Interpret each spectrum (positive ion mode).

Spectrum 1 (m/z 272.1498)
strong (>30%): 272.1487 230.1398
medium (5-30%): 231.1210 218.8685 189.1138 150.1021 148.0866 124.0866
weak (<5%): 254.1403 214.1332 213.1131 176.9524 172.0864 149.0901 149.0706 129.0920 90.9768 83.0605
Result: Ion formula C14H18N5O+; adduct and structure open. This ion alone may not settle the call. Estimated probability 0.90. It comes off at 831 s.
Annotated peaks: m/z 83.0605 C4H7N2+ (loss of C10H11N3O); m/z 124.0866 C6H10N3+ (loss of C8H8N2O); m/z 148.0866 C8H10N3+ (loss of C6H8N2O); m/z 149.0706 C8H9N2O+ (loss of C6H9N3); m/z 150.1021 C8H12N3+ (loss of C6H6N2O); m/z 172.0864 C10H10N3+ (loss of C4H8N2O); m/z 189.1138 C10H13N4+ (loss of C4H5NO); m/z 213.1131 C12H13N4+ (loss of C2H5NO); m/z 214.1332 C13H16N3+ (loss of CH2N2O); m/z 230.1398 C12H16N5+ (loss of C2H2O); m/z 254.1403 C14H16N5+ (loss of H2O); m/z 272.1487 C14H18N5O+ precursor

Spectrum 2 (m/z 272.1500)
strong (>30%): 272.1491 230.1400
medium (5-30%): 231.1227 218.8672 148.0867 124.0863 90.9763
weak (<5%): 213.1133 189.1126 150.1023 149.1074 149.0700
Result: Ion formula C14H18N5O+; adduct and structure open. This ion alone may not settle the call. Estimated probability 0.93. It comes off at 351 s.
Annotated peaks: m/z 124.0863 C6H10N3+ (loss of C8H8N2O); m/z 148.0867 C8H10N3+ (loss of C6H8N2O); m/z 149.1074 C9H13N2+ (loss of C5H5N3O); m/z 150.1023 C8H12N3+ (loss of C6H6N2O); m/z 189.1126 C10H13N4+ (loss of C4H5NO); m/z 213.1133 C12H13N4+ (loss of C2H5NO); m/z 230.1400 C12H16N5+ (loss of C2H2O); m/z 231.1227 C12H15N4O+ (loss of C2H3N); m/z 272.1491 C14H18N5O+ precursor

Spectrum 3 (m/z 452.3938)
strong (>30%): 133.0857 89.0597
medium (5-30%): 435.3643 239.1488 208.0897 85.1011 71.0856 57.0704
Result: Ion C24H54NO6+, likely [M+NH4]+ of C24H50O6; structure open. Class: Organooxygen compounds. Estimated probability 0.97. It comes off at 648 s.
Candidates for C24H50O6 [M+NH4]+, with the chance of each: CCCCCCCCCCCCCCOCCOCCOCCOCCOCCO, p=54%; something else, p=46%
Annotated peaks: m/z 57.0704 C4H9+; m/z 71.0856 C5H11+; m/z 85.1011 C6H13+; m/z 239.1488 C10H23O6+

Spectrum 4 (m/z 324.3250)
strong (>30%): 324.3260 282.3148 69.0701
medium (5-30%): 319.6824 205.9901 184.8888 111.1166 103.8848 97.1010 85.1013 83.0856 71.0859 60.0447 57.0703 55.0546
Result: Ion formula C21H42NO+; adduct and structure open. Estimated probability 1.00. It comes off at 347 s.
Annotated peaks: m/z 55.0546 C4H7+; m/z 57.0703 C4H9+; m/z 60.0447 C2H6NO+; m/z 69.0701 C5H9+; m/z 71.0859 C5H11+; m/z 83.0856 C6H11+; m/z 85.1013 C6H13+; m/z 97.1010 C7H13+; m/z 111.1166 C8H15+; m/z 282.3148 C19H40N+ (loss of C2H2O); m/z 324.3260 C21H42NO+ precursor

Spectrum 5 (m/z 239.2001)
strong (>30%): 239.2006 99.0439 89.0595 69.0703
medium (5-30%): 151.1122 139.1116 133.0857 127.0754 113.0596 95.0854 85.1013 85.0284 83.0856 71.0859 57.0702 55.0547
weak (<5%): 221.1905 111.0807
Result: Ion formula C15H27O2+; adduct and structure open. Estimated probability 1.00. It comes off at 158 s.
Annotated peaks: m/z 55.0547 C4H7+ (loss of C11H20O2); m/z 57.0702 C4H9+ (loss of C11H18O2); m/z 69.0703 C5H9+ (loss of C10H18O2); m/z 71.0859 C5H11+ (loss of C10H16O2); m/z 83.0856 C6H11+ (loss of C9H16O2); m/z 85.0284 C4H5O2+ (loss of C11H22); m/z 85.1013 C6H13+ (loss of C9H14O2); m/z 95.0854 C7H11+ (loss of C8H16O2); m/z 99.0439 C5H7O2+ (loss of C10H20); m/z 111.0807 C7H11O+ (loss of C8H16O); m/z 113.0596 C6H9O2+ (loss of C9H18); m/z 127.0754 C7H11O2+ (loss of C8H16); m/z 139.1116 C9H15O+ (loss of C6H12O); m/z 151.1122 C10H15O+ (loss of C5H12O); m/z 221.1905 C15H25O+ (loss of H2O); m/z 239.2006 C15H27O2+ precursor

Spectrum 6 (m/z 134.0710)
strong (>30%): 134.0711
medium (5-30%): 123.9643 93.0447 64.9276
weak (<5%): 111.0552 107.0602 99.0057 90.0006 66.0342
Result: Ion formula C7H8N3+; adduct and structure open. Estimated probability 1.00. It comes off at 353 s.
Annotated peaks: m/z 66.0342 C4H4N+ (loss of C3H4N2); m/z 93.0447 C5H5N2+ (loss of C2H3N); m/z 107.0602 C6H7N2+ (loss of HCN); m/z 134.0711 C7H8N3+ precursor

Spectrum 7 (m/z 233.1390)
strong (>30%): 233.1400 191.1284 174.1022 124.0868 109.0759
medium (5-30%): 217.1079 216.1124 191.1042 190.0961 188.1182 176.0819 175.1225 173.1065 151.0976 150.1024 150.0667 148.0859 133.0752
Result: Best ion formula, uncertain: C12H17N4O+. Estimated probability 0.78. It comes off at 832 s.
Annotated peaks: m/z 109.0759 C6H9N2+ (loss of C6H8N2O); m/z 124.0868 C6H10N3+ (loss of C6H7NO); m/z 133.0752 C8H9N2+ (loss of C4H8N2O); m/z 148.0859 C8H10N3+ (loss of C4H7NO); m/z 150.0667 C7H8N3O+ (loss of C5H9N); m/z 150.1024 C8H12N3+ (loss of C4H5NO); m/z 151.0976 C7H11N4+ (loss of C5H6O); m/z 173.1065 C11H13N2+ (loss of CH4N2O); m/z 174.1022 C10H12N3+ (loss of C2H5NO); m/z 175.1225 C11H15N2+ (loss of CH2N2O); m/z 176.0819 C9H10N3O+ (loss of C3H7N); m/z 188.1182 C11H14N3+ (loss of CH3NO); m/z 191.1042 C10H13N3O+•; m/z 191.1284 C10H15N4+ (loss of C2H2O); m/z 216.1124 C12H14N3O+ (loss of NH3); m/z 217.1079 C11H13N4O+ (loss of CH4); m/z 233.1400 C12H17N4O+ precursor

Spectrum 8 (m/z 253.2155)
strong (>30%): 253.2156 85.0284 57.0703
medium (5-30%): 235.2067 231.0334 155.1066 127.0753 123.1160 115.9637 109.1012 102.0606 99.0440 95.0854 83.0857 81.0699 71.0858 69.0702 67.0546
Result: Ion formula C16H29O2+; adduct and structure open. Estimated probability 1.00. It comes off at 159 s.
Annotated peaks: m/z 57.0703 C4H9+ (loss of C12H20O2); m/z 67.0546 C5H7+ (loss of C11H22O2); m/z 69.0702 C5H9+ (loss of C11H20O2); m/z 71.0858 C5H11+ (loss of C11H18O2); m/z 81.0699 C6H9+ (loss of C10H20O2); m/z 83.0857 C6H11+ (loss of C10H18O2); m/z 85.0284 C4H5O2+ (loss of C12H24); m/z 95.0854 C7H11+ (loss of C9H18O2); m/z 99.0440 C5H7O2+ (loss of C11H22); m/z 109.1012 C8H13+ (loss of C8H16O2); m/z 123.1160 C9H15+ (loss of C7H14O2); m/z 127.0753 C7H11O2+ (loss of C9H18); m/z 155.1066 C9H15O2+ (loss of C7H14); m/z 235.2067 C16H27O+ (loss of H2O); m/z 253.2156 C16H29O2+ precursor

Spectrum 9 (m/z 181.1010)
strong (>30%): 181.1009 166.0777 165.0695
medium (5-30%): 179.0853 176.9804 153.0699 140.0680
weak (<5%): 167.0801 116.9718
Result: Best ion formula, uncertain: C14H13+. Estimated probability 0.63. It comes off at 601 s.
Annotated peaks: m/z 153.0699 C12H9+ (loss of C2H4); m/z 165.0695 C13H9+ (loss of CH4); m/z 166.0777 C13H10+•; m/z 181.1009 C14H13+ precursor

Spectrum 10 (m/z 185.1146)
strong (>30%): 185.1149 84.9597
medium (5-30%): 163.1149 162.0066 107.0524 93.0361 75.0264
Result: No confident match or formula. It comes off at 604 s.

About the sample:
MS platform: Q Exactive
Run type: blank
Title: ABX 3D Mouse Plates 22-28
MassIVE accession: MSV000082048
